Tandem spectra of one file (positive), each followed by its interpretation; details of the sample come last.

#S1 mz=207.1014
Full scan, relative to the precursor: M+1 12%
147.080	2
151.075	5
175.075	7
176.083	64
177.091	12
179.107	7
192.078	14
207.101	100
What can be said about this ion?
Ion formula C12H15O3+; adduct and structure open. Confidence 1.00. It comes off at 86.0 min. Collision energy 35.
Fragment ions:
- 151.075 C9H11O2+
- 175.075 C11H11O2+
- 176.083 C11H12O2+•
- 177.091 C11H13O2+
- 179.107 C11H15O2+
- 192.078 C11H12O3+•
- 207.101 C12H15O3+ (precursor)

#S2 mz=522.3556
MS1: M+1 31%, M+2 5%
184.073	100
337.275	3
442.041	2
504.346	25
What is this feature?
Ion formula C26H53NO7P+; adduct and structure open. Confidence 1.00. It comes off at 88.1 min. Collision energy 35.
Fragment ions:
- 184.073 C5H15NO4P+
- 504.346 C26H51NO6P+

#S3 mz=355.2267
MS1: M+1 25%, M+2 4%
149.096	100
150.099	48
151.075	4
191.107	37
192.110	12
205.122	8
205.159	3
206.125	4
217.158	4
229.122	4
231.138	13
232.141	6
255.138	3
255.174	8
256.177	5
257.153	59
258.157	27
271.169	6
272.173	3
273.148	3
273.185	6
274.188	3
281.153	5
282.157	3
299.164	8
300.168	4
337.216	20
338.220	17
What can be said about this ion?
Ion formula C23H31O3+; adduct and structure open. Confidence 0.99. It comes off at 83.4 min. Collision energy 35.
Fragment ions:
- 149.096 C10H13O+
- 151.075 C9H11O2+
- 191.107 C12H15O2+
- 205.122 C13H17O2+
- 231.138 C15H19O2+
- 255.174 C18H23O+
- 257.153 C17H21O2+
- 271.169 C18H23O2+
- 273.185 C18H25O2+
- 281.153 C19H21O2+
- 299.164 C19H23O3+
- 337.216 C23H29O2+

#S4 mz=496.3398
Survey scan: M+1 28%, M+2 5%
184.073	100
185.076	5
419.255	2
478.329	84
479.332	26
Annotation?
Ion formula C24H51NO7P+; adduct and structure open. Likely class: Glycerophospholipids. Confidence 0.99. It comes off at 86.9 min. Collision energy 35.
Fragment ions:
- 184.073 C5H15NO4P+
- 478.329 C24H49NO6P+

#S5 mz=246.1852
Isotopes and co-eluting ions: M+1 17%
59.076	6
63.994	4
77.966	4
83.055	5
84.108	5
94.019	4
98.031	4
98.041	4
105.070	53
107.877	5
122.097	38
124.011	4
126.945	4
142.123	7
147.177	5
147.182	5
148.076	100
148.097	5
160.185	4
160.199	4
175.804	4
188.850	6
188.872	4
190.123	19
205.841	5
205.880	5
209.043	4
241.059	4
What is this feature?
Ion formula C16H24NO+; adduct and structure open. Confidence 0.96. It comes off at 82.9 min. Collision energy 35.
Candidates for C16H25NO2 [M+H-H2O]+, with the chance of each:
- 20% CCCCCC(O)CC(=O)NCCc1ccccc1 (in silico)
- 80% other
Fragment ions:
- 105.070 C8H9+
- 122.097 C8H12N+
- 142.123 C8H16NO+
- 148.076 C9H10NO+
- 190.123 C12H16NO+

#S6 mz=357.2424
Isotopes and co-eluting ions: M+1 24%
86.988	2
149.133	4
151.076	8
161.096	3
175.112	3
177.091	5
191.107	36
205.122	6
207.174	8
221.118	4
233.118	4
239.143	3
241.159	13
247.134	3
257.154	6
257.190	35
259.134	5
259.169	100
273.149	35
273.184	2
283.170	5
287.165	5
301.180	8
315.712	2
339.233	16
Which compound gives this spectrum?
Ion formula C23H33O3+; adduct and structure open. Confidence 1.00. It comes off at 88.3 min. Collision energy 35.
Fragment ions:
- 149.133 C11H17+
- 151.076 C9H11O2+
- 177.091 C11H13O2+
- 191.107 C12H15O2+
- 205.122 C13H17O2+
- 207.174 C14H23O+
- 241.159 C17H21O+
- 257.154 C17H21O2+
- 257.190 C18H25O+
- 259.134 C16H19O3+
- 259.169 C17H23O2+
- 273.149 C17H21O3+
- 283.170 C19H23O2+
- 287.165 C18H23O3+
- 301.180 C19H25O3+
- 339.233 C23H31O2+

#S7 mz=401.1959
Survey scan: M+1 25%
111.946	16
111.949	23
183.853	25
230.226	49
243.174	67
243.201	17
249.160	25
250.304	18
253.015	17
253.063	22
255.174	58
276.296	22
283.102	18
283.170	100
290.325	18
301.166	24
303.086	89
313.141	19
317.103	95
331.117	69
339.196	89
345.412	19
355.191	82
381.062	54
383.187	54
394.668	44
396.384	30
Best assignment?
Ion formula C23H29O6+; adduct and structure open. Confidence 0.96. It comes off at 88.8 min. Collision energy 35.
Fragment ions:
- 243.174 C17H23O+
- 255.174 C18H23O+
- 283.170 C19H23O2+
- 303.086 C16H15O6+
- 317.103 C17H17O6+
- 331.117 C18H19O6+
- 339.196 C22H27O3+
- 355.191 C22H27O4+
- 383.187 C23H27O5+

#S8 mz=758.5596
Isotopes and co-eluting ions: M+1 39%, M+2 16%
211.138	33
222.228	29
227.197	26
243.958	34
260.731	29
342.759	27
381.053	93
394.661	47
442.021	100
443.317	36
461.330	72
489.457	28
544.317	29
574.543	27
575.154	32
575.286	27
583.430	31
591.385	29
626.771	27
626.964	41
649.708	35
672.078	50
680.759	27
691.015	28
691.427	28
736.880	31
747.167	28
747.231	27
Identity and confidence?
No confident match or formula. It comes off at 89.1 min. Collision energy 35.

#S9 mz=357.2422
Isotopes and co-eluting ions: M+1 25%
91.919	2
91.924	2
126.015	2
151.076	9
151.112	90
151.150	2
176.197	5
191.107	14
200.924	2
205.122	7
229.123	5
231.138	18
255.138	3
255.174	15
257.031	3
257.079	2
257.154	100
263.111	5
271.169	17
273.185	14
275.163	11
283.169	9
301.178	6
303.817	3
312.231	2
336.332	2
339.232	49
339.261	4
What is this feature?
Ion formula C23H33O3+; adduct and structure open. Confidence 0.96. It comes off at 84.5 min. Collision energy 35.
Fragment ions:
- 151.076 C9H11O2+
- 151.112 C10H15O+
- 191.107 C12H15O2+
- 205.122 C13H17O2+
- 229.123 C15H17O2+
- 231.138 C15H19O2+
- 255.174 C18H23O+
- 257.154 C17H21O2+
- 271.169 C18H23O2+
- 273.185 C18H25O2+
- 275.163 C17H23O3+
- 283.169 C19H23O2+
- 339.232 C23H31O2+

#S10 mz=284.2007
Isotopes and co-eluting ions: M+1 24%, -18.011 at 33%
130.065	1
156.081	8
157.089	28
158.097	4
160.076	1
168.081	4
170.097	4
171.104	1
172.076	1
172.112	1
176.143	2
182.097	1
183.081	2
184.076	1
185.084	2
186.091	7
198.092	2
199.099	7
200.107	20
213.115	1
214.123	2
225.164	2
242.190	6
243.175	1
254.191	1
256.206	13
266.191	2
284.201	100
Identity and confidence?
Ion formula C19H26NO+; adduct and structure open. Confidence 0.94. It comes off at 87.8 min. Collision energy 35.
Fragment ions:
- 130.065 C9H8N+
- 156.081 C11H10N+
- 157.089 C11H11N+•
- 158.097 C11H12N+
- 160.076 C10H10NO+
- 168.081 C12H10N+
- 170.097 C12H12N+
- 172.112 C12H14N+
- 176.143 C12H18N+
- 182.097 C13H12N+
- 183.081 C13H11O+
- 184.076 C12H10NO+
- 186.091 C12H12NO+
- 198.092 C13H12NO+
- 199.099 C13H13NO+•
- 200.107 C13H14NO+
- 214.123 C14H16NO+
- 225.164 C17H21+
- 242.190 C17H24N+
- 254.191 C18H24N+
- 256.206 C18H26N+
- 266.191 C19H24N+
- 284.201 C19H26NO+ (precursor)

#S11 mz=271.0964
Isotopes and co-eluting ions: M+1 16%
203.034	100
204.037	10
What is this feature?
Ion formula C16H15O4+; adduct and structure open. Confidence 0.99. It comes off at 87.4 min. Collision energy 35.
Candidates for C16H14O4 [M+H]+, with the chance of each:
- 19% Imperatorin, CC(C)=CCOc1c2occc2cc2ccc(=O)oc12
- 11% isoimperatorin, CC(C)=CCOc1c2ccoc2cc2oc(=O)ccc12
- 70% other
Fragment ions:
- 203.034 C11H7O4+

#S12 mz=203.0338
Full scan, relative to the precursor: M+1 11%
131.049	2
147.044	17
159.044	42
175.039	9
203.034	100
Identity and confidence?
Ion formula C11H7O4+; adduct and structure open. Likely class: Coumarins and derivatives. Confidence 0.99. It comes off at 87.4 min. Collision energy 35.
Fragment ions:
- 131.049 C9H7O+
- 147.044 C9H7O2+
- 159.044 C10H7O2+
- 175.039 C10H7O3+
- 203.034 C11H7O4+ (precursor)

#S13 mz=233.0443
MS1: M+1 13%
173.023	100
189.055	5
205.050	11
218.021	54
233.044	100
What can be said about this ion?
C12H9O5+; most likely C12H8O5 as [M+H]+. No structure assigned. Likely class: Coumarins and derivatives. Confidence 0.98. It comes off at 86.8 min. Collision energy 35.
Candidates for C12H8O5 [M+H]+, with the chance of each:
- 16% COc1c2c(cc3ccc(=O)oc13)C1OC1O2
- 8% 8-Hydroxybergapten, COc1c2ccoc2c(O)c2oc(=O)ccc12
- 4% 5-Hydroxyxanthotoxin, COc1c2occc2c(O)c2ccc(=O)oc12
- 72% other
Fragment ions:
- 189.055 C11H9O3+
- 205.050 C11H9O4+
- 218.021 C11H6O5+•
- 233.044 C12H9O5+ (precursor)

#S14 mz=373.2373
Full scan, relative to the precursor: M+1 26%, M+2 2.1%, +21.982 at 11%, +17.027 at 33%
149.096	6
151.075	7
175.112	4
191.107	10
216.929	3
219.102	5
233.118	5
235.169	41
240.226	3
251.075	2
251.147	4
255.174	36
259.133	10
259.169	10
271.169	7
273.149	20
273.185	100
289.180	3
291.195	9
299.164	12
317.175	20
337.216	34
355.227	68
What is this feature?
Ion formula C23H33O4+; adduct and structure open. Confidence 1.00. It comes off at 83.1 min. Collision energy 35.
Fragment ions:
- 149.096 C10H13O+
- 151.075 C9H11O2+
- 175.112 C12H15O+
- 191.107 C12H15O2+
- 219.102 C13H15O3+
- 233.118 C14H17O3+
- 235.169 C15H23O2+
- 255.174 C18H23O+
- 259.133 C16H19O3+
- 259.169 C17H23O2+
- 271.169 C18H23O2+
- 273.149 C17H21O3+
- 273.185 C18H25O2+
- 291.195 C18H27O3+
- 299.164 C19H23O3+
- 317.175 C19H25O4+
- 337.216 C23H29O2+
- 355.227 C23H31O3+

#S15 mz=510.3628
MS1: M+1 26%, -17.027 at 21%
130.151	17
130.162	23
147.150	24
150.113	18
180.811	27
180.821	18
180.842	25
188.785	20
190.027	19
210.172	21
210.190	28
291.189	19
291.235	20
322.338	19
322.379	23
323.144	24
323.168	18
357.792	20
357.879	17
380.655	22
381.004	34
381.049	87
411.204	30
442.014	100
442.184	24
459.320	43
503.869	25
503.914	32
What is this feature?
Unknown. It comes off at 90.6 min. Collision energy 35.

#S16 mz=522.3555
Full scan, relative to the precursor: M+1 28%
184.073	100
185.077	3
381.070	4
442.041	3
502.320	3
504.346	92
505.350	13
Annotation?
Ion formula C26H53NO7P+; adduct and structure open. Confidence 1.00. It comes off at 89.8 min. Collision energy 35.
Fragment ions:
- 184.073 C5H15NO4P+
- 504.346 C26H51NO6P+

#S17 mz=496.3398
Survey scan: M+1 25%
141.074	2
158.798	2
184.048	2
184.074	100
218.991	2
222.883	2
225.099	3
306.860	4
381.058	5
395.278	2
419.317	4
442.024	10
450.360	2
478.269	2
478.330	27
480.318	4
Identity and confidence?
Ion formula C24H51NO7P+; adduct and structure open. Confidence 0.99. It comes off at 85.1 min. Collision energy 35.
Fragment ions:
- 184.074 C5H15NO4P+
- 478.330 C24H49NO6P+

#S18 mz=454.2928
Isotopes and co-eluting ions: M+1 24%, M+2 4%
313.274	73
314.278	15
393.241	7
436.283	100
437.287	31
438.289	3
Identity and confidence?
Fragments are those of a lysophosphatidylethanolamine. Mass fits LPE 16:0, C21H44NO7P, as [M+H]+. Branching and the place of the chain on the backbone are not determined. It comes off at 83.6 min. Collision energy 35.
Fragment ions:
- 313.274 C19H37O3+
- 393.241 C19H38O6P+
- 436.283 C21H43NO6P+

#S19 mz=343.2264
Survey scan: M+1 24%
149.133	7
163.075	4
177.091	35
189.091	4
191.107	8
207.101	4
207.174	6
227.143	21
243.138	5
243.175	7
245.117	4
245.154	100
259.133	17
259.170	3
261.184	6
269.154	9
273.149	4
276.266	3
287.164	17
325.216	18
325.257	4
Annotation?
Ion formula C22H31O3+; adduct and structure open. Confidence 1.00. It comes off at 84.8 min. Collision energy 35.
Fragment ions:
- 149.133 C11H17+
- 163.075 C10H11O2+
- 177.091 C11H13O2+
- 191.107 C12H15O2+
- 207.101 C12H15O3+
- 207.174 C14H23O+
- 227.143 C16H19O+
- 243.138 C16H19O2+
- 243.175 C17H23O+
- 245.154 C16H21O2+
- 259.133 C16H19O3+
- 261.184 C17H25O2+
- 269.154 C18H21O2+
- 273.149 C17H21O3+
- 287.164 C18H23O3+
- 325.216 C22H29O2+

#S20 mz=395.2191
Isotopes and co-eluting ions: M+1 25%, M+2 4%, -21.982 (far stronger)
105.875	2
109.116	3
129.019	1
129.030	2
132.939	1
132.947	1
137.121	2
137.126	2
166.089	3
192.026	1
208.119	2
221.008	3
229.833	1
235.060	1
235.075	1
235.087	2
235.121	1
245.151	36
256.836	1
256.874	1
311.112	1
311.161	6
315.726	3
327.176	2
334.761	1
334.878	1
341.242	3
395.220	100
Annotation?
Ion formula C23H32NaO4+; adduct and structure open. Another ion of the same compound would help confirm this. Confidence 0.98. It comes off at 83.5 min. Collision energy 35.
Fragment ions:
- 245.151 C14H22NaO2+
- 311.161 C18H24NaO3+
- 395.220 C23H32NaO4+ (precursor)

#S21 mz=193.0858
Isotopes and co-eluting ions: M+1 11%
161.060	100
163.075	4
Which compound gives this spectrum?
Ion formula C11H13O3+; adduct and structure open. Confidence 1.00. It comes off at 87.3 min. Collision energy 35.
Candidates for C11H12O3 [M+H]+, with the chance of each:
- 20% methyl 4-methoxycinnamate, COC(=O)C=Cc1ccc(OC)cc1
- 80% other
Fragment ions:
- 161.060 C10H9O2+

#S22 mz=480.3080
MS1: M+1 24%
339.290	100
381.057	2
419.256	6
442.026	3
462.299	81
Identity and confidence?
lysophosphatidylethanolamine; LPE 18:1; C23H46NO7P; [M+H]+. It comes off at 85.7 min. Collision energy 35.
Fragment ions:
- 339.290 C21H39O3+
- 419.256 C21H40O6P+
- 462.299 C23H45NO6P+

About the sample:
Listed for the study as a whole: Petroselinum crispum, blank sample
Mass spectrometer: LTQ-FT (Thermo Fisher Scientific)
Sample: treatment: greenhouse grown, 34S labeled; organism: Petroselinum crispum; cultivar: Paramount; tissue: shoot
Study: LC-MS analysis of parsley
